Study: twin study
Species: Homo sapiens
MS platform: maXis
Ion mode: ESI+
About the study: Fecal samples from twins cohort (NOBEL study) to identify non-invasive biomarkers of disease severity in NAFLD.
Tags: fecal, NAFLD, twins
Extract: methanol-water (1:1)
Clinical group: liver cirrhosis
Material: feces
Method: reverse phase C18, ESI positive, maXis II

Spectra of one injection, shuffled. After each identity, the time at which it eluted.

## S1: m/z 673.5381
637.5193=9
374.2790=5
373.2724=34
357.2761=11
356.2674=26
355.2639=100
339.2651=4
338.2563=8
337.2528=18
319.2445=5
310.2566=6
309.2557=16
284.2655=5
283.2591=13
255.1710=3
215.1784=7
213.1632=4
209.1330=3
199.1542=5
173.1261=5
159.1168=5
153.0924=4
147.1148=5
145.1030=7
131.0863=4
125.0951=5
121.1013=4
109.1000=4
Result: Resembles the [M+H]+ spectrum of *OC1CCC2(C)C(C1)CC(O)C1C2CC(O)C2(C)C(C(C)CCC(=O)O)CCC12 with * = one 18:3 acyl chain (m/z 669.5089); the precursor differs by +H4. Likely C42H72O6, observed as [M+H]+. The scaffold is a hypothesis. Retention time: 8.3 min.
Fragment ions: 159.1168 = C12H15+; 209.1330 = C16H17+; 213.1632 = C16H21+; 215.1784 = C16H23+; 337.2528 = C24H33O+; 355.2639 = C24H35O2+; 357.2761 = C24H37O2+; 373.2724 = C24H37O3+; 637.5193 = C42H69O4+ (2 H2O lost)

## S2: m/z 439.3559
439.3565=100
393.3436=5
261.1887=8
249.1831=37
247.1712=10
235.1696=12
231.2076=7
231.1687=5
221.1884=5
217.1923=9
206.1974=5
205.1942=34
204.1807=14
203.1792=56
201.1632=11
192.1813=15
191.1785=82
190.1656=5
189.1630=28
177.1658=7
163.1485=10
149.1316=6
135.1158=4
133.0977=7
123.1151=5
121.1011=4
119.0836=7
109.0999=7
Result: The ion is C30H47O2+. Class: Prenol lipids. Retention time: 6.3 min.
Fragment ions: 109.0999 = C8H13+; 121.1011 = C9H13+; 135.1158 = C10H15+; 149.1316 = C11H17+; 163.1485 = C12H19+; 189.1630 = C14H21+; 191.1785 = C14H23+; 201.1632 = C15H21+; 203.1792 = C15H23+; 205.1942 = C15H25+; 221.1884 = C15H25O+; 235.1696 = C15H23O2+; 249.1831 = C16H25O2+; 439.3565 = precursor

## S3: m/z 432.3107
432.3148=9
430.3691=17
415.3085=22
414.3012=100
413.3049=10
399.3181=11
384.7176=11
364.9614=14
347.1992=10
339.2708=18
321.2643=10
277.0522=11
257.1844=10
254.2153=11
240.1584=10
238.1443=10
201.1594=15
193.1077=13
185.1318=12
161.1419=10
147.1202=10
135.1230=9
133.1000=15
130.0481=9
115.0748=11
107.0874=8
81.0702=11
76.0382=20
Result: The ion is C26H42NO4+. Retention time: 3.6 min.
Fragment ions: 76.0382 = C2H6NO2+; 81.0702 = C6H9+; 115.0748 = C6H11O2+; 133.1000 = C10H13+; 185.1318 = C14H17+; 238.1443 = C13H20NO3+; 240.1584 = C13H22NO3+; 414.3012 = C26H40NO3+ (H2O lost); 415.3085 = C26H41NO3+•

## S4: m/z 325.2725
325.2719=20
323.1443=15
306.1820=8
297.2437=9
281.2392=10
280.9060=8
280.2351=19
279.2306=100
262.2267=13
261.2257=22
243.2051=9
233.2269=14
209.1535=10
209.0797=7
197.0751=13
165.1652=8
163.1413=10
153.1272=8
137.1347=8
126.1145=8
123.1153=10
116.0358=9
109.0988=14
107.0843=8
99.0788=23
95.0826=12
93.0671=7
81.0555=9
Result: The ion is C20H37O3+. Retention time: 6.8 min.
Fragment ions: 107.0843 = C8H11+; 153.1272 = C10H17O+; 209.1535 = C13H21O2+; 233.2269 = C17H29+ (C3H8O3 lost); 262.2267 = C18H30O+•; 279.2306 = C18H31O2+ (C2H6O lost); 325.2719 = precursor

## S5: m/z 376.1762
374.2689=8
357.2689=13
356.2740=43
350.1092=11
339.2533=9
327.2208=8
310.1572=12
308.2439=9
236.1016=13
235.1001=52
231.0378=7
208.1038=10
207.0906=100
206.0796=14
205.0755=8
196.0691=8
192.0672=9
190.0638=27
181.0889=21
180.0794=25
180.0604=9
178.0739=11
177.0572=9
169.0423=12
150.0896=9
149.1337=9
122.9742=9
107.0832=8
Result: The ion is C21H22N5O2+. This ion alone may not settle the call. Retention time: 3.5 min.
Fragment ions: 178.0739 = C9H10N2O2+•; 180.0794 = C13H10N+; 181.0889 = C13H11N+•; 190.0638 = C14H8N+; 205.0755 = C14H9N2+; 206.0796 = C9H10N4O2+•; 207.0906 = C14H11N2+
